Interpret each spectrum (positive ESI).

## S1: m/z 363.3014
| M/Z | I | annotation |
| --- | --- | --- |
| 363.301 | 100 | C22H39N2O2+ (precursor) |
| 347.278 | 16 |  |
| 346.274 | 57 | C22H36NO2+ |
| 292.227 | 35 | C18H30NO2+ |
| 275.200 | 16 | C18H27O2+ |
| 163.076 | 28 | C10H11O2+ |
| 151.076 | 26 | C9H11O2+ |
| 83.086 | 11 | C6H11+ |
| 72.081 | 81 | C4H10N+ |
| 69.070 | 30 | C5H9+ |
ID: Composition C22H39N2O2+; not identified further. RT 254 s.

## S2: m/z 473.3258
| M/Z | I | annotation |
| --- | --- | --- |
| 427.321 | 24 |  |
| 187.148 | 40 | C14H19+ |
| 185.133 | 29 | C14H17+ |
| 175.148 | 24 | C13H19+ |
| 173.133 | 30 | C13H17+ |
| 161.133 | 22 | C12H17+ |
| 149.096 | 100 | C10H13O+ |
| 145.101 | 24 | C11H13+ |
| 135.117 | 26 | C10H15+ |
| 119.086 | 22 | C9H11+ |
ID: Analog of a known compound (C=C(C)C1CCC2(C(=O)O)CCC3(C)C(CCC4C5(C)CCC(=O)C(C)(C)C5C(O)CC43C)C12); mass difference +1.9793, +O -CH2. 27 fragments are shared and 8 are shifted. Ion C29H45O5+, neutral C29H44O5. The formula is firmer than the structure. RT 257 s.

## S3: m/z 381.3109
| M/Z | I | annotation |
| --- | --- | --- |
| 381.312 | 28 | C22H41N2O3+ (precursor) |
| 364.305 | 26 |  |
| 363.301 | 100 | C22H39N2O2+ |
| 346.274 | 41 | C22H36NO2+ |
| 292.227 | 24 | C18H30NO2+ |
| 275.200 | 13 |  |
| 163.076 | 15 | C10H11O2+ |
| 151.075 | 13 | C9H11O2+ |
| 72.081 | 47 | C4H10N+ |
| 69.070 | 12 | C5H9+ |
ID: Likely formula C22H40N2O3 ([M+H]+, ion C22H41N2O3+). RT 252 s.

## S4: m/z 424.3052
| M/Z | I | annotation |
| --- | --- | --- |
| 405.264 | 48 |  |
| 371.259 | 61 | C24H35O3+ |
| 353.248 | 100 | C24H33O2+ |
| 204.044 | 31 |  |
| 159.117 | 32 | C12H15+ |
| 131.118 | 33 |  |
| 130.086 | 72 |  |
| 114.091 | 38 |  |
| 95.086 | 45 | C7H11+ |
| 84.081 | 55 |  |
ID: Composition C24H42NO5+; not identified further. RT 253 s.

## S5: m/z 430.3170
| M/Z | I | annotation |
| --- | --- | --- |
| 430.317 | 82 | C23H44NO6+ (precursor) |
| 389.269 | 15 |  |
| 353.247 | 7 |  |
| 287.222 | 26 | C16H31O4+ |
| 135.117 | 8 | C10H15+ |
| 109.101 | 8 | C8H13+ |
| 95.086 | 10 | C7H11+ |
| 85.029 | 100 | C4H5O2+ |
| 81.070 | 8 | C6H9+ |
| 60.081 | 23 | C3H10N+ |
ID: acylcarnitine; CAR 16:1;O2; C23H43NO6; [M+H]+. RT 257 s.

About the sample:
Sample origin: Mus musculus
Mass spectrometer: QExactive
Study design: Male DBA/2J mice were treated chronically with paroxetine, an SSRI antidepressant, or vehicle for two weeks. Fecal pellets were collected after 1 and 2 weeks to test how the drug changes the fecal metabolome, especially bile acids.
Strain: DBA/2J
Material: feces
Time: 2 weeks
Project: Mouse Paroxetine administration
Keywords: fecal metabolome, paroxetine, mouse
